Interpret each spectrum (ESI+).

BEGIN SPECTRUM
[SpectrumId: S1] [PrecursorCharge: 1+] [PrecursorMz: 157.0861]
53.940:7.4; 55.055:69.0 "C4H7+"; 69.071:68.1 "C5H9+"; 83.086:100.0 "C6H11+"; 86.097:11.4; 87.100:11.7; 93.070:10.9 "C7H9+"; 111.080:10.3 "C7H11O+"
129.070:11.7; 142.077:10.0
END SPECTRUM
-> [M+H-H2O]+ of Suberic acid (C8H14O4); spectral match. O=C(O)CCCCCCC(=O)O In shorthand, FA 8:1;O2. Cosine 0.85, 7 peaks. tR 2.7 min.

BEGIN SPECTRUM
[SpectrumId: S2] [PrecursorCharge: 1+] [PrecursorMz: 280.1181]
87.045:8.5 "C4H7O2+"; 115.039:12.2 "C5H7O3+"; 120.081:100.0 "C8H10N+"; 131.049:7.6 "C9H7O+"; 166.086:18.5 "C9H12NO2+"; 216.102:56.8 "C13H14NO2+"; 219.180:5.7; 234.185:9.7
262.109:6.6; 262.180:37.2
END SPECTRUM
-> Ion C14H18NO5+, likely [M+H]+ of C14H17NO5; structure open. Class: Carboxylic acids and derivatives. tR 2.7 min.
Ranked candidates for C14H17NO5 [M+H]+: 5-[[(1S)-1-carboxy-2-phenylethyl]amino]-5-oxopentanoic acid, O=C(O)CCCC(=O)NC(Cc1ccccc1)C(=O)O: 0.14; CC(CC(=O)NC(Cc1ccccc1)C(=O)O)C(=O)O (in silico): 0.04; CC(CC(=O)O)C(=O)NC(Cc1ccccc1)C(=O)O (in silico): 0.04; something else: 0.78

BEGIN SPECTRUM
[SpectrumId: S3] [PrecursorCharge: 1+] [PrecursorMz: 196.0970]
57.034:39.2 "C3H5O+"; 68.050:10.6 "C4H6N+"; 80.050:33.2 "C5H6N+"; 122.060:17.2 "C7H8NO+"; 122.097:100.0 "C8H12N+"; 136.076:33.3 "C8H10NO+"; 150.091:49.1 "C9H12NO+"; 168.102:28.4 "C9H14NO2+"
178.086:8.3 "C10H12NO2+"; 196.096:43.8 "precursor"
END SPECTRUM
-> Ion C10H14NO3+, likely [M+H]+ of C10H13NO3; structure open. tR 2.7 min.
Ranked candidates for C10H13NO3 [M+H]+: 3-(3-propanoylpyrrol-1-yl)propanoic acid, CCC(=O)c1ccn(CCC(=O)O)c1: 0.19; 3-(4-ethyl-5-formyl-1H-pyrrol-3-yl)propanoic acid, CCc1c(CCC(=O)O)c[nH]c1C=O: 0.04; something else: 0.77

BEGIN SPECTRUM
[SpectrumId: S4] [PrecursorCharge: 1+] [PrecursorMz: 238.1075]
91.055:40.3 "C7H7+"; 122.060:8.6 "C7H8NO+"; 140.071:25.0 "C7H10NO2+"; 162.092:13.2 "C10H12NO+"; 164.107:10.9 "C10H14NO+"; 168.066:40.5 "C8H10NO3+"; 192.102:100.0 "C11H14NO2+"; 220.097:23.8 "C12H14NO3+"
220.191:12.4; 238.105:15.4 "precursor"
END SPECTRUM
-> Ion C12H16NO4+, likely [M+H]+ of C12H15NO4; structure open. tR 2.7 min.

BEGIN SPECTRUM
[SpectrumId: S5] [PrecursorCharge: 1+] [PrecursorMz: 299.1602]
69.071:5.3 "C5H9+"; 70.066:15.7 "C4H8N+"; 86.097:16.5 "C5H12N+"; 112.076:9.0 "C6H10NO+"; 116.071:37.1 "C5H10NO2+"; 140.071:100.0 "C7H10NO2+"; 156.102:7.4 "C8H14NO2+"; 168.066:25.9 "C8H10NO3+"
253.155:8.7 "C13H21N2O3+"; 267.112:3.1
END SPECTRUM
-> Ion C14H23N2O5+, likely [M+H]+ of C14H22N2O5; structure open. Class: Carboxylic acids and derivatives. tR 2.7 min.
Ranked candidates for C14H22N2O5 [M+H]+: CCC(C)C(NC(=O)C1CO1)C(=O)N1CCCC1C(=O)O: 0.12; CCC(C)C(NC(=O)C(C)=O)C(=O)N1CCCC1C(=O)O (in silico): 0.08; something else: 0.80

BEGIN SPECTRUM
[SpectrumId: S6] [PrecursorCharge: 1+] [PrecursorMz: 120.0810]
91.055:4.7 "C7H7+"; 92.051:1.4; 92.058:7.2; 93.070:10.9 "C7H9+"; 95.050:1.6; 103.055:43.5 "C8H7+"; 114.911:1.1; 114.971:3.5
118.066:1.3; 120.081:100.0 "precursor"
END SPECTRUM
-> Composition C8H10N+; not identified further. Class: Organonitrogen compounds. tR 2.7 min.

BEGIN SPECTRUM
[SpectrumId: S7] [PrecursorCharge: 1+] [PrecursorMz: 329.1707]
69.071:18.4 "C5H9+"; 72.081:89.2 "C4H10N+"; 86.097:67.2 "C5H12N+"; 114.055:100.0 "C5H8NO2+"; 118.087:42.8 "C5H12NO2+"; 132.102:20.1 "C6H14NO2+"; 170.082:23.0 "C8H12NO3+"; 182.118:98.5 "C10H16NO2+"
184.097:26.6 "C9H14NO3+"; 311.103:28.5
END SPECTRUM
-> Ion C15H25N2O6+, likely [M+H]+ of C15H24N2O6; structure open. tR 2.8 min.

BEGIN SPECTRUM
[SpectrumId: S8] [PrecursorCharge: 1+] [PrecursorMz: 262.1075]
69.034:12.9 "C4H5O+"; 91.055:11.7 "C7H7+"; 103.055:17.1 "C8H7+"; 118.065:7.5 "C8H8N+"; 120.081:53.2 "C8H10N+"; 131.049:11.0 "C9H7O+"; 146.060:16.6 "C9H8NO+"; 188.107:9.6 "C12H14NO+"
198.091:11.7 "C13H12NO+"; 216.102:100.0 "C13H14NO2+"
END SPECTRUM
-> Composition C14H16NO4+; not identified further. tR 2.8 min.
Ranked candidates for C14H15NO4 [M+H]+: CC1CC(=O)N(C(Cc2ccccc2)C(=O)O)C1=O: 0.16; something else: 0.84

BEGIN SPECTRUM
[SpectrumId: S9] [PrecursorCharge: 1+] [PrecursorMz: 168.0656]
55.055:1.7 "C4H7+"; 68.050:2.4 "C4H6N+"; 80.050:2.5 "C5H6N+"; 81.034:4.4 "C5H5O+"; 122.060:6.6 "C7H8NO+"; 122.097:26.8; 126.055:8.1 "C6H8NO2+"; 136.076:1.5
150.055:35.4 "C8H8NO2+"; 168.066:100.0 "precursor"
END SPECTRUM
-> Composition C8H10NO3+; not identified further. Co-elutes with S4, which gives this ion as a fragment: possibly formed in the source. tR 2.8 min.

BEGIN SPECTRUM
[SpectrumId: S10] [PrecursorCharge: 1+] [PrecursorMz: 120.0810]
66.060:1.7; 78.951:3.0; 91.055:7.0 "C7H7+"; 92.050:2.5 "C6H6N+"; 92.058:12.5; 93.070:11.6 "C7H9+"; 103.055:40.1 "C8H7+"; 114.971:4.6
120.081:100.0 "precursor"
END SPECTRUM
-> Composition C8H10N+; not identified further. tR 2.8 min.

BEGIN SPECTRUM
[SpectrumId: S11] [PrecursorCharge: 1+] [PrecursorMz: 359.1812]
72.081:72.0 "C4H10N+"; 86.097:100.0 "C5H12N+"; 118.086:26.3 "C5H12NO2+"; 132.102:32.4 "C6H14NO2+"; 182.081:17.2 "C9H12NO3+"; 196.097:11.2 "C10H14NO3+"; 200.128:10.7 "C10H18NO3+"; 214.107:12.8 "C10H16NO4+"
299.103:27.1; 327.097:63.4
END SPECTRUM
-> Ion C16H27N2O7+, likely [M+H]+ of C16H26N2O7; structure open. Class: Carboxylic acids and derivatives. tR 2.8 min.

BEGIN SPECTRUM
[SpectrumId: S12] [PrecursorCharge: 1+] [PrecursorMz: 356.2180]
84.045:10.4 "C4H6NO+"; 86.097:100.0 "C5H12N+"; 129.066:3.4; 132.102:35.1 "C6H14NO2+"; 141.066:3.5; 182.117:4.5 "C10H16NO2+"; 197.128:23.6 "C10H17N2O2+"; 220.824:2.7
END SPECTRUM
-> Composition C17H30N3O5+; not identified further. tR 2.8 min.

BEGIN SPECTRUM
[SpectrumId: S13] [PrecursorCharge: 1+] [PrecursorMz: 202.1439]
71.050:16.6 "C4H7O+"; 86.097:100.0 "C5H12N+"; 120.081:10.8 "C8H10N+"; 132.081:4.2 "C9H10N+"; 132.102:41.4 "C6H14NO2+"; 156.138:4.9 "C9H18NO+"; 159.068:27.1; 160.076:71.5
174.091:6.9; 184.076:6.0
END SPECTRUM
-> Ion C10H20NO3+, likely [M+H]+ of C10H19NO3; structure open. Class: Carboxylic acids and derivatives. tR 2.8 min.
Ranked candidates for C10H19NO3 [M+H]+: C4:0 N-Acyl Leucine, CCCC(=O)NC(CC(C)C)C(=O)O: 0.36; N-butyryl-isoleucine, CCCC(=O)NC(C(=O)O)C(C)CC: 0.14; 3-methyl-2-(2-methylpropanoylamino)pentanoic acid, CCC(C)C(NC(=O)C(C)C)C(=O)O: 0.08; something else: 0.42

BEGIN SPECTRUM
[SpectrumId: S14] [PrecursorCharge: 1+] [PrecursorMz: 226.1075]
112.040:22.8 "C5H6NO2+"; 122.096:21.6 "C8H12N+"; 134.096:8.7 "C9H12N+"; 138.091:45.2 "C8H12NO+"; 168.102:14.4 "C9H14NO2+"; 180.102:100.0 "C10H14NO2+"; 180.138:10.1; 184.097:82.8 "C9H14NO3+"
208.096:12.4 "C11H14NO3+"; 226.108:10.7 "precursor"
END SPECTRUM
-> Ion C11H16NO4+, likely [M+H]+ of C11H15NO4; structure open. Class: Carboxylic acids and derivatives. tR 2.8 min.

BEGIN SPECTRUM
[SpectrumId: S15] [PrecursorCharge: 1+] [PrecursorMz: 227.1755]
69.071:6.8 "C5H9+"; 86.097:100.0 "C5H12N+"; 93.071:2.2; 114.092:12.0 "C6H12NO+"; 121.101:3.9; 154.159:39.4 "C10H20N+"; 182.154:8.5 "C11H20NO+"; 199.181:19.3 "C11H23N2O+"
227.175:24.2 "precursor"
END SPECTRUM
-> Composition C12H23N2O2+; not identified further. tR 2.8 min.

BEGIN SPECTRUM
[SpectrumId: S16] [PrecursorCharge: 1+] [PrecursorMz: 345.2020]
72.081:100.0 "C4H10N+"; 86.097:86.8 "C5H12N+"; 115.039:21.6 "C5H7O3+"; 132.102:7.6 "C6H14NO2+"; 168.102:6.9 "C9H14NO2+"; 186.112:34.4 "C9H16NO3+"; 200.128:19.1 "C10H18NO3+"; 299.102:6.4
309.087:7.8; 327.097:15.1
END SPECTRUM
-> Ion C16H29N2O6+, likely [M+H]+ of C16H28N2O6; structure open. Class: Carboxylic acids and derivatives. tR 2.8 min.

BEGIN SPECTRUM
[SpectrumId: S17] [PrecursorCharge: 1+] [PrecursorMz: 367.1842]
137.021:3.5 "C5H6NaO3+"; 140.068:17.7 "C5H11NNaO2+"; 154.084:19.5 "C6H13NNaO2+"; 155.032:16.2 "C5H8NaO4+"; 180.080:5.6; 221.081:11.2; 253.152:57.0 "C11H22N2NaO3+"; 254.100:70.6 "C10H17NNaO5+"
268.115:51.0 "C11H19NNaO5+"; 367.183:100.0 "precursor"
END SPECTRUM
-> Ion C16H28N2NaO6+, likely [M+Na]+ of C16H28N2O6; structure open. tR 2.8 min.
Ranked candidates for C16H28N2O6 [M+Na]+: CC(C)CC(NC(=O)CCCC(=O)O)C(=O)NC(C(=O)O)C(C)C (in silico): 0.07; CC(C)CC(NC(=O)C(NC(=O)CCCC(=O)O)C(C)C)C(=O)O (in silico): 0.03; something else: 0.90

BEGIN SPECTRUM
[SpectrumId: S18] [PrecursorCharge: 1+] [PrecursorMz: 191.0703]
117.070:40.6 "C9H9+"; 121.084:2.7; 139.982:3.0; 145.065:100.0 "C10H9O+"; 163.075:5.0 "C10H11O2+"; 167.977:3.2; 173.060:31.5 "C11H9O2+"; 191.070:10.1 "precursor"
END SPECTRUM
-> Composition C11H11O3+; not identified further. tR 2.9 min.

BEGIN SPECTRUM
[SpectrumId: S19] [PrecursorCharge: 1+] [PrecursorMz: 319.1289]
115.039:15.7 "C5H7O3+"; 130.065:35.7 "C9H8N+"; 144.081:7.5 "C10H10N+"; 146.060:37.7 "C9H8NO+"; 159.092:39.5 "C10H11N2+"; 170.060:8.4 "C11H8NO+"; 188.070:100.0 "C11H10NO2+"; 222.942:7.9
255.113:23.9 "C15H15N2O2+"; 273.125:12.5
END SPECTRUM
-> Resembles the [M+H]+ spectrum of 3-hydroxypropionyl tryptophan (O=C(CCO)NC(Cc1c[nH]c2ccccc12)C(=O)O, m/z 277.1183); the precursor differs by +C2H2O. Formula C16H18N2O5, [M+H]+. Treat the relationship as a lead only. tR 2.9 min.

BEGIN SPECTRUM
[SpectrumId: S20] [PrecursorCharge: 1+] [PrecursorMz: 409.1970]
86.097:37.3 "C5H12N+"; 115.039:9.5 "C5H7O3+"; 119.049:4.4 "C8H7O+"; 132.102:4.9 "C6H14NO2+"; 136.076:100.0 "C8H10NO+"; 165.055:4.8 "C9H9O3+"; 200.128:7.5 "C10H18NO3+"; 218.945:8.9
232.097:8.3 "C13H14NO3+"; 250.108:12.2 "C13H16NO4+"
END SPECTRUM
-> Ion C20H29N2O7+, likely [M+H]+ of C20H28N2O7; structure open. Class: Carboxylic acids and derivatives. tR 2.9 min.

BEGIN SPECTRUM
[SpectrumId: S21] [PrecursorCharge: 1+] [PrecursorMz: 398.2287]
55.055:4.8 "C4H7+"; 70.066:31.6 "C4H8N+"; 72.081:100.0 "C4H10N+"; 86.097:4.2 "C5H12N+"; 116.071:97.1 "C5H10NO2+"; 156.102:8.2 "C8H14NO2+"
END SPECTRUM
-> Ion C19H32N3O6+, likely [M+H]+ of C19H31N3O6; structure open. Class: Carboxylic acids and derivatives. tR 2.9 min.

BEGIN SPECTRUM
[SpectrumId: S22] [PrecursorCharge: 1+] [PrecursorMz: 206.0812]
69.034:23.3 "C4H5O+"; 97.029:100.0 "C5H5O2+"; 108.045:34.2 "C6H6NO+"; 118.065:22.3 "C8H8N+"; 120.081:18.9 "C8H10N+"; 146.060:17.5 "C9H8NO+"; 160.075:17.1 "C10H10NO+"; 164.071:44.1 "C9H10NO2+"
178.050:24.8 "C9H8NO3+"; 206.081:57.4 "precursor"
END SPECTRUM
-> Composition C11H12NO3+; not identified further. tR 2.9 min.
Ranked candidates for C11H11NO3 [M+H]+: N-(4-hydroxyphenyl)-4-oxopent-2-enamide, CC(=O)C=CC(=O)Nc1ccc(O)cc1: 0.35; something else: 0.65

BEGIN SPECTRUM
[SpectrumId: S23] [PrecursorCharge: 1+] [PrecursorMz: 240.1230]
80.050:47.9 "C5H6N+"; 120.044:36.7 "C7H6NO+"; 126.055:41.3 "C6H8NO2+"; 136.112:71.3 "C9H14N+"; 138.055:89.5 "C7H8NO2+"; 154.050:84.2 "C7H8NO3+"; 182.118:100.0 "C10H16NO2+"; 194.118:96.0 "C11H16NO2+"
222.112:73.5 "C12H16NO3+"; 240.123:49.0 "precursor"
END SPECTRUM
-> Ion C12H18NO4+, likely [M+H]+ of C12H17NO4; structure open. tR 2.9 min.

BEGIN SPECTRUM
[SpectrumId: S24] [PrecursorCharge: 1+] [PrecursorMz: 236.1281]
105.070:100.0 "C8H9+"; 114.055:3.1; 120.081:44.5 "C8H10N+"; 122.097:3.1; 148.075:3.5; 190.086:6.7 "C11H12NO2+"; 190.123:2.2; 218.083:3.1
218.117:37.8 "C13H16NO2+"; 236.128:3.0 "precursor"
END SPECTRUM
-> Ion C13H18NO3+, likely [M+H]+ of C13H17NO3; structure open. tR 2.9 min.

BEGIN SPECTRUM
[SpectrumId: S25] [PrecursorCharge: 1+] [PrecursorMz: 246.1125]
80.050:7.8 "C5H6N+"; 93.070:4.8 "C7H9+"; 94.066:5.1 "C6H8N+"; 107.049:8.9 "C7H7O+"; 121.065:100.0 "C8H9O+"; 133.065:8.6 "C9H9O+"; 188.107:7.6 "C12H14NO+"; 200.107:44.5 "C13H14NO+"
228.102:57.6 "C14H14NO2+"; 246.112:4.7 "precursor"
END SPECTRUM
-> Composition C14H16NO3+; not identified further. tR 2.9 min.

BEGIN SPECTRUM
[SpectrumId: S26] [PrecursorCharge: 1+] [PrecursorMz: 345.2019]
72.081:100.0 "C4H10N+"; 86.097:94.7 "C5H12N+"; 115.039:19.0 "C5H7O3+"; 168.101:9.6 "C9H14NO2+"; 186.112:42.9 "C9H16NO3+"; 192.102:8.8; 200.128:12.5 "C10H18NO3+"; 299.102:18.9
309.086:24.2; 327.097:50.1
END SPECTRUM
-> Ion C16H29N2O6+, likely [M+H]+ of C16H28N2O6; structure open. Class: Carboxylic acids and derivatives. tR 2.9 min.

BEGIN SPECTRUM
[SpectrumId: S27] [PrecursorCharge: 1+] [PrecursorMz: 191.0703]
91.055:6.2 "C7H7+"; 117.070:44.4 "C9H9+"; 121.084:8.1; 139.982:6.7; 145.065:100.0 "C10H9O+"; 145.101:7.5; 167.977:8.7; 173.060:37.5 "C11H9O2+"
173.096:41.3; 191.070:14.2 "precursor"
END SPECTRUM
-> Composition C11H11O3+; not identified further. tR 2.9 min.
Ranked candidates for C11H12O4 [M+H-H2O]+: Benzylsuccinic acid, O=C(O)CC(Cc1ccccc1)C(=O)O: 0.30; something else: 0.70

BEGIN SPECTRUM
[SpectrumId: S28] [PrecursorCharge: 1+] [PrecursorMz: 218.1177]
91.055:6.3 "C7H7+"; 105.070:100.0 "C8H9+"; 115.054:6.0 "C9H7+"; 120.081:7.7 "C8H10N+"; 121.065:10.6 "C8H9O+"; 144.080:12.7 "C10H10N+"; 145.065:7.6 "C10H9O+"; 172.076:31.6 "C11H10NO+"
200.107:6.0 "C13H14NO+"; 218.117:18.4 "precursor"
END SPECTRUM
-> Composition C13H16NO2+; not identified further. tR 2.9 min.

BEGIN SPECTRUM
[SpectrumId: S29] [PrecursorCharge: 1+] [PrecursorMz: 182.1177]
57.071:17.8 "C4H9+"; 69.071:39.3 "C5H9+"; 108.045:71.1 "C6H6NO+"; 114.055:100.0 "C5H8NO2+"; 116.966:15.4; 126.055:60.8 "C6H8NO2+"; 136.075:11.5 "C8H10NO+"; 139.982:19.1
164.107:18.3 "C10H14NO+"; 182.118:75.5 "precursor"
END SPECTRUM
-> Composition C10H16NO2+; not identified further. tR 3.0 min.

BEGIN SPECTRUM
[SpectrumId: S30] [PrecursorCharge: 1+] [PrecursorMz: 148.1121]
79.055:6.4 "C6H7+"; 103.054:8.0 "C8H7+"; 105.070:6.3 "C8H9+"; 107.086:10.6 "C8H11+"; 117.070:6.5 "C9H9+"; 120.081:28.8 "C8H10N+"; 130.029:8.4; 131.085:8.6 "C10H11+"
133.088:20.3; 148.112:100.0 "precursor"
END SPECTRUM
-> Composition C10H14N+; not identified further. tR 3.0 min.

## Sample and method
Listed for the study as a whole: Botrytis cinerea, Bacillus subtilis
MS platform: Q Exactive HF
Preparation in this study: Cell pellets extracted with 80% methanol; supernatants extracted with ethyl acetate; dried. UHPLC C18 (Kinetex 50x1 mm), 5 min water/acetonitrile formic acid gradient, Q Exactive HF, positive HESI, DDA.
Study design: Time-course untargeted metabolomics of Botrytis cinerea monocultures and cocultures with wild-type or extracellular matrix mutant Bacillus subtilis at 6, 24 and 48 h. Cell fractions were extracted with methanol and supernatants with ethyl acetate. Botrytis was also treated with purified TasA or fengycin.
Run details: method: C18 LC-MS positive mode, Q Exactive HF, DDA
Dataset: Botrytis-Bacillus - Interaction
